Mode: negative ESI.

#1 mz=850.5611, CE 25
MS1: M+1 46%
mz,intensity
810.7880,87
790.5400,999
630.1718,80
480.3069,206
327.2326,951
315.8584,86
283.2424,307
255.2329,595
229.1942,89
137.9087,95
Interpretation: Level 3: PC 16:0_22:6 | C46H80NO8P | [M+HCOO]-. Retention time: 1370 s.
Peak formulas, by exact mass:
255.2329 C16H31O2-
283.2424 C21H31-
327.2326 C22H31O2-
790.5400 C45H77NO8P- (loss of C2H4O2)

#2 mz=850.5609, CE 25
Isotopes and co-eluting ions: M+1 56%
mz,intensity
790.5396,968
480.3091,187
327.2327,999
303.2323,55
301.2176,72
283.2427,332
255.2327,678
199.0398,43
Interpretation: [M+HCOO]- of PC 16:0_22:6, C46H80NO8P (rule-based lipid annotation). Chain lengths come from the fragments; sn-positions and double-bond positions are open. Retention time: 1364 s.
Peak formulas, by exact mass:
199.0398 C12H7O3-
255.2327 C16H31O2-
283.2427 C21H31-
301.2176 C20H29O2-
303.2323 C20H31O2-
327.2327 C22H31O2-
480.3091 C23H47NO7P-
790.5396 C45H77NO8P- (loss of C2H4O2)

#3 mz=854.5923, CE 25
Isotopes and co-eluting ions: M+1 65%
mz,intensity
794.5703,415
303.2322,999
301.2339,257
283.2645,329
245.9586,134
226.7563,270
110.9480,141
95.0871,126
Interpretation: Head-group and chain ions give phosphatidylcholine: PC 18:0_20:4, C46H84NO8P, [M+HCOO]-. Chain lengths come from the fragments; sn-positions and double-bond positions are open. Retention time: 1372 s.
Peak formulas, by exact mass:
95.0871 C7H11-
283.2645 C18H35O2-
303.2322 C20H31O2-
794.5703 C45H81NO8P- (loss of C2H4O2)

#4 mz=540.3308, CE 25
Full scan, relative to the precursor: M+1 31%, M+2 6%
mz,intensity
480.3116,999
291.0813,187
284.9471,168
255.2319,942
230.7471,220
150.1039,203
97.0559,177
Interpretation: [M+HCOO]- of LPC 16:0, C24H50NO7P (rule-based lipid annotation). Retention time: 1382 s.
Peak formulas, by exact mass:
255.2319 C16H31O2-

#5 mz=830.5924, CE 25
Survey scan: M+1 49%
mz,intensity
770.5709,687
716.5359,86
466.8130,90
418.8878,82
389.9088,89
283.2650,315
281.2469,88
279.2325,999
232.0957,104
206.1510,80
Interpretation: Head-group and chain ions give phosphatidylcholine: PC 18:0_18:2, C44H84NO8P, [M+HCOO]-. Double-bond positions are not determined. Retention time: 1374 s.
Peak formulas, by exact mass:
232.0957 C6H19NO6P-
279.2325 C18H31O2-
283.2650 C18H35O2-
770.5709 C43H81NO8P- (loss of C2H4O2)

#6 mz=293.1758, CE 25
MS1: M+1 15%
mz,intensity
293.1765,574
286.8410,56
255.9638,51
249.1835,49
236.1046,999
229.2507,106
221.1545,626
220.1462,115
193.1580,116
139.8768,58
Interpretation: Likely formula C17H26O4 ([M-H]-, ion C17H25O4-). (p = 0.96). Retention time: 1371 s.
Ranked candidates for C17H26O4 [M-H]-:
CC(C)(C)C1=CC(O)(CCC(=O)O)C=C(C(C)(C)C)C1=O (0.36)
CCOC(=O)C1=CC(O)(C(C)(C)C)C(=O)C(C(C)(C)C)=C1 (0.04)
(3,5-ditert-butyl-4-hydroxyphenyl) 3-hydroxypropanoate, CC(C)(C)c1cc(OC(=O)CCO)cc(C(C)(C)C)c1O (0.04)
none of these (0.56)
Peak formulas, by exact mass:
220.1462 C14H20O2-•
221.1545 C14H21O2- (loss of C3H4O2)
236.1046 C13H16O4-•
293.1765 precursor

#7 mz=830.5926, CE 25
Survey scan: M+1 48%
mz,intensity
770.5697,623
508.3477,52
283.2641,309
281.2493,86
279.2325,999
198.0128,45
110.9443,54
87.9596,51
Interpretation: Fragments are those of a phosphatidylcholine. Mass fits PC 18:0_18:2, C44H84NO8P, as [M+HCOO]-. Retention time: 1366 s.
Peak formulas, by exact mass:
279.2325 C18H31O2-
281.2493 C18H33O2-
283.2641 C18H35O2-
770.5697 C43H81NO8P- (loss of C2H4O2)

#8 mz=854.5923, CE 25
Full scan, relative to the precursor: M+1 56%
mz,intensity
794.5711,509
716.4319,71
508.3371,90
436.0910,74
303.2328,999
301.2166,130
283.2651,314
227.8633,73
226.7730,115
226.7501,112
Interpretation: phosphatidylcholine; PC 18:0_20:4; C46H84NO8P; [M+HCOO]-. Double-bond positions are not determined. Retention time: 1364 s.
Peak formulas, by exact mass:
301.2166 C20H29O2-
303.2328 C20H31O2-
794.5711 C45H81NO8P- (loss of C2H4O2)

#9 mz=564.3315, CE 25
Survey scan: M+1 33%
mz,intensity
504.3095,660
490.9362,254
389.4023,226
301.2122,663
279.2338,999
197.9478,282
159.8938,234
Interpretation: Level 3: LPC 18:2 | C26H50NO7P | [M+HCOO]-. Double-bond position and branching are not determined. Retention time: 1365 s.
Peak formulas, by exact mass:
504.3095 C25H47NO7P- (loss of C2H4O2)

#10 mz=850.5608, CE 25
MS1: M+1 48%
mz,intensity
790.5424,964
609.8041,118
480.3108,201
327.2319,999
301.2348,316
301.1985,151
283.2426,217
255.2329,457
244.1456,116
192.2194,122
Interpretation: PC 16:0_22:6, C46H80NO8P, [M+HCOO]-; phosphatidylcholine by its class-specific fragments. Retention time: 1378 s.
Peak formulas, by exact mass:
255.2329 C16H31O2-
283.2426 C21H31-
327.2319 C22H31O2-
480.3108 C30H42NO4-

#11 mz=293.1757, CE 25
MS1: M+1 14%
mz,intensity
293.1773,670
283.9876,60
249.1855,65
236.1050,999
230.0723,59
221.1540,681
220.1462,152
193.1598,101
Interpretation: Composition C17H25O4-; not identified further. (p = 1.00). Retention time: 1378 s.
Peak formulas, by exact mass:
193.1598 C13H21O- (loss of C4H4O3)
220.1462 C14H20O2-•
221.1540 C14H21O2- (loss of C3H4O2)
236.1050 C13H16O4-•
249.1855 C16H25O2- (loss of CO2)
293.1773 precursor

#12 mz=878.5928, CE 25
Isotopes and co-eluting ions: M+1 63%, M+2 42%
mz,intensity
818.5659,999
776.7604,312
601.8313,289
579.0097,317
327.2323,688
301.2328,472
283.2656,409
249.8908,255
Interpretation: PC 18:0_22:6, C48H84NO8P, [M+HCOO]-; phosphatidylcholine by its class-specific fragments. Retention time: 1366 s.
Peak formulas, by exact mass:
327.2323 C22H31O2-

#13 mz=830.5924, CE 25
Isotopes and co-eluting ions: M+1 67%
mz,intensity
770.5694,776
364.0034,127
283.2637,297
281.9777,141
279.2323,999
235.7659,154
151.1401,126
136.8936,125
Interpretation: [M+HCOO]- of PC 18:0_18:2, C44H84NO8P (rule-based lipid annotation). Double-bond positions are not determined. Retention time: 1388 s.
Peak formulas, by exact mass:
279.2323 C18H31O2-
281.9777 C7H7O10P-•
283.2637 C18H35O2-
770.5694 C43H81NO8P- (loss of C2H4O2)

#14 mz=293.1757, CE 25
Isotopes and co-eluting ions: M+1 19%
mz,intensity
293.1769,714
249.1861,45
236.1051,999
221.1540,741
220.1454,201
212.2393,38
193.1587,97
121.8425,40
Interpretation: Likely formula C17H26O4 ([M-H]-, ion C17H25O4-). (p = 0.98). Retention time: 1364 s.
Ranked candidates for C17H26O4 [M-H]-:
CC(C)(C)C1=CC(O)(CCC(=O)O)C=C(C(C)(C)C)C1=O (0.36)
CCOC(=O)C1=CC(O)(C(C)(C)C)C(=O)C(C(C)(C)C)=C1 (0.04)
(3,5-ditert-butyl-4-hydroxyphenyl) 3-hydroxypropanoate, CC(C)(C)c1cc(OC(=O)CCO)cc(C(C)(C)C)c1O (0.04)
none of these (0.56)
Peak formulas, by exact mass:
193.1587 C13H21O- (loss of C4H4O3)
221.1540 C14H21O2- (loss of C3H4O2)
236.1051 C13H16O4-•
249.1861 C16H25O2- (loss of CO2)
293.1769 precursor

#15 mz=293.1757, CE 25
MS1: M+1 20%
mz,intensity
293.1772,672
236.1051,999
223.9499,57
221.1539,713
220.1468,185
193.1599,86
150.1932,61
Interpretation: Likely formula C17H26O4 ([M-H]-, ion C17H25O4-). (p = 0.98). Retention time: 1385 s.
Ranked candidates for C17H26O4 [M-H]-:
CC(C)(C)C1=CC(O)(CCC(=O)O)C=C(C(C)(C)C)C1=O (0.37)
CCOC(=O)C1=CC(O)(C(C)(C)C)C(=O)C(C(C)(C)C)=C1 (0.04)
(3,5-ditert-butyl-4-hydroxyphenyl) 3-hydroxypropanoate, CC(C)(C)c1cc(OC(=O)CCO)cc(C(C)(C)C)c1O (0.04)
none of these (0.55)
Peak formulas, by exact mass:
193.1599 C13H21O- (loss of C4H4O3)
220.1468 C14H20O2-•
221.1539 C14H21O2- (loss of C3H4O2)
236.1051 C13H16O4-•
293.1772 precursor

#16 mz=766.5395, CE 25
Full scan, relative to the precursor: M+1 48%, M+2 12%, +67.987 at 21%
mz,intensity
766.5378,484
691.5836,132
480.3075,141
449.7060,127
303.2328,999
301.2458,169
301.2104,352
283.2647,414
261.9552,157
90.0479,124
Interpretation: Likely formula C43H78NO8P ([M-H]-, ion C43H77NO8P-). Class: Glycerophospholipids. (p = 0.93). Retention time: 1379 s.
Peak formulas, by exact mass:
283.2647 C18H35O2-
303.2328 C20H31O2-
766.5378 precursor

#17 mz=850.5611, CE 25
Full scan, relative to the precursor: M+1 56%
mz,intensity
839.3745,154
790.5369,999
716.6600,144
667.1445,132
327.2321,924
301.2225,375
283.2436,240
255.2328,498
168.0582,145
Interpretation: Level 3: PC 16:0_22:6 | C46H80NO8P | [M+HCOO]-. Double-bond positions are not determined. Retention time: 1385 s.
Peak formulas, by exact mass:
255.2328 C16H31O2-
283.2436 C21H31-
327.2321 C22H31O2-
790.5369 C45H77NO8P- (loss of C2H4O2)

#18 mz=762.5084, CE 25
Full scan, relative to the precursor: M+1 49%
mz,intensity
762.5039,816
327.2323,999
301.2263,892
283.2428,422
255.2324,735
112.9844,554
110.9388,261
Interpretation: Likely formula C43H74NO8P ([M-H]-, ion C43H73NO8P-). Class: Glycerophospholipids. (p = 0.96). Retention time: 1366 s.
Peak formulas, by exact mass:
255.2324 C16H31O2-
283.2428 C21H31-
327.2323 C22H31O2-
762.5039 precursor

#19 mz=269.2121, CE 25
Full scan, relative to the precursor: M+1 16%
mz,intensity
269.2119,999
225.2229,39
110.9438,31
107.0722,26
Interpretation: Composition C16H29O3-; not identified further. (p = 0.92). Retention time: 1387 s.
Peak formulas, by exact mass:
107.0722 C4H11O3- (loss of C12H18)
225.2229 C15H29O- (loss of CO2)
269.2119 precursor

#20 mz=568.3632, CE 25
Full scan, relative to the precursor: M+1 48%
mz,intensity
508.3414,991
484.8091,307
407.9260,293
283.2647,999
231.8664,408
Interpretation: Lipid: LPC 18:0 (C26H54NO7P, [M+HCOO]-). Retention time: 1381 s.
Peak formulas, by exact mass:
283.2647 C18H35O2-
508.3414 C25H51NO7P- (loss of C2H4O2)

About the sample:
Acquired on: Thermo Q Exactive Plus Orbitrap
Study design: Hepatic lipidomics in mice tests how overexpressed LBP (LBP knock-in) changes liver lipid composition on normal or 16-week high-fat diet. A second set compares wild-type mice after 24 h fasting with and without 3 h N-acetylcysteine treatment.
Method: negative mode, reversed phase C18
Run type: pooled QC
Sample: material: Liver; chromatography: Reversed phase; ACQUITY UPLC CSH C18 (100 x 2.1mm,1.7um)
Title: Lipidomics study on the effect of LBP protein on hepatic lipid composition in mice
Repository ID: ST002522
